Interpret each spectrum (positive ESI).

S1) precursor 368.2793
> 71.0862 8 = C5H11+
> 72.0451 11 = C3H6NO+
> 81.0705 6 = C6H9+
> 83.0861 28 = C6H11+
> 85.1017 6 = C6H13+
> 95.0860 6 = C7H11+
> 97.1016 26 = C7H13+
> 100.0397 77 = C4H6NO2+
> 111.1171 11 = C8H15+
> 196.1332 4 = C11H18NO2+ (loss of C10H20O2)
> 233.2262 6 = C17H29+ (loss of C4H9NO4)
> 240.2685 9 = C16H34N+ (loss of C5H4O4)
> 251.2368 11 = C17H31O+ (loss of C4H7NO3)
> 322.2739 100 = C20H36NO2+ (loss of CH2O2)
> 340.2845 21 = C20H38NO3+ (loss of CO)
> 350.2697 7 = C21H36NO3+ (loss of H2O)
> 368.2802 58 = precursor
Annotation?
The ion is C21H38NO4+. Retention 11.9 min.

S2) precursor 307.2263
> 71.0862 42 = C5H11+
> 79.0548 44 = C6H7+
> 81.0705 100 = C6H9+
> 83.0861 51 = C6H11+
> 93.0704 71 = C7H9+
> 95.0860 91 = C7H11+
> 97.1018 42 = C7H13+
> 99.0809 41 = C6H11O+
> 105.0705 38 = C8H9+
> 107.0860 50 = C8H11+
> 109.1015 63 = C8H13+ (loss of C11H18O3)
> 119.0857 35 = C9H11+ (loss of C10H20O3)
> 133.1011 32 = C10H13+ (loss of C9H18O3)
> 135.1169 33 = C10H15+ (loss of C9H16O3)
> 151.1117 32 = C10H15O+ (loss of C9H16O2)
> 277.2162 48 = C18H29O2+ (loss of CH2O)
> 291.1954 51
> 291.2316 39
Identity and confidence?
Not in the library, but it fragments like FA 18:4 offset by +30.0106 = +CH2O. So [M+H]+ of C19H30O3. The link is tentative. Retention 11.9 min.

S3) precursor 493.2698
> 70.0659 11 = C4H8N+
> 97.0764 11 = C5H9N2+
> 121.1014 8 = C9H13+
> 122.0603 22 = C7H8NO+
> 139.0866 45 = C7H11N2O+
> 140.0706 15 = C7H10NO2+
> 164.0705 14 = C9H10NO2+
> 175.1119 9 = C12H15O+
> 181.0975 8 = C9H13N2O2+
> 183.0768 36 = C8H11N2O3+
> 193.0981 10 = C10H13N2O2+
> 253.1586 15 = C18H21O+
> 267.1742 12 = C19H23O+
> 277.1584 17 = C20H21O+
> 295.1694 9 = C20H23O2+ (loss of C9H14N2O3)
> 429.2536 9 = C28H33N2O2+ (loss of CH2O2 + H2O)
> 457.2482 36 = C29H33N2O3+ (loss of 2 H2O)
> 475.2588 100 = C29H35N2O4+ (loss of H2O)
Identity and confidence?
C29H37N2O5+; most likely C29H36N2O5 as [M+H]+. No structure assigned. Likely class: Organooxygen compounds. Retention 11.7 min.
Ranked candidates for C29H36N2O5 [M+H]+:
  CC(=O)C1C(C)CC2C1C=CC1C3CC=CC(=O)NCCCc4[nH]c(O)c(c4O)C(=O)C=CC3CC12, p=0.34
  other, p=0.66

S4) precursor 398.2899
> 81.0705 37 = C6H9+
> 83.0861 13 = C6H11+
> 93.0704 15 = C7H9+
> 95.0860 44 = C7H11+
> 97.1016 9 = C7H13+
> 100.0397 23 = C4H6NO2+
> 107.0859 13 = C8H11+
> 109.1015 22 = C8H13+
> 111.0808 9 = C7H11O+
> 121.1014 10 = C9H13+
> 125.0963 8 = C8H13O+
> 135.1169 15 = C10H15+
> 149.1326 9 = C11H17+
> 263.2369 13 = C18H31O+ (loss of C4H9NO4)
> 280.2634 21 = C18H34NO+ (loss of C4H6O4)
> 344.2585 9 = C22H34NO2+ (loss of 3 H2O)
> 362.2688 100 = C22H36NO3+ (loss of 2 H2O)
> 380.2794 28 = C22H38NO4+ (loss of H2O)
What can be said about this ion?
C22H40NO5+; most likely C22H39NO5 as [M+H]+. No structure assigned. Retention 11.9 min.

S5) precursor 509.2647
> 100.0397 30 = C4H6NO2+
> 121.1014 23 = C9H13+
> 144.0291 27 = C5H6NO4+
> 147.1168 24 = C11H15+
> 154.0499 32 = C7H8NO3+
> 227.1431 20 = C16H19O+
> 253.1584 19 = C18H21O+
> 267.1744 24 = C19H23O+
> 277.1585 36 = C20H21O+
> 319.1692 33 = C22H23O2+ (loss of C7H14N2O4)
> 350.1750 32 = C22H24NO3+ (loss of C7H13NO3)
> 390.2060 34 = C25H28NO3+ (loss of C4H9NO3)
> 400.1906 38 = C26H26NO3+ (loss of C3H11NO3)
> 418.2013 83 = C26H28NO4+ (loss of C3H9NO2)
> 436.2114 29
> 473.2436 32 = C29H33N2O4+ (loss of 2 H2O)
> 491.2539 100 = C29H35N2O5+ (loss of H2O)
> 509.2628 31 = precursor
Annotation?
The ion is C29H37N2O6+. Retention 11.9 min.

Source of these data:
Organism: Streptomyces clavuligerus
Mass spectrometer: Q Exactive
Study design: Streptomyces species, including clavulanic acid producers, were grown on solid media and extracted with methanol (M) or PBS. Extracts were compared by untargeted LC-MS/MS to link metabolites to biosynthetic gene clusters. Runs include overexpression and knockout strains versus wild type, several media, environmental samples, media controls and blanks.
Sample: genotype: nocE overexpression; extract: methanol
Study: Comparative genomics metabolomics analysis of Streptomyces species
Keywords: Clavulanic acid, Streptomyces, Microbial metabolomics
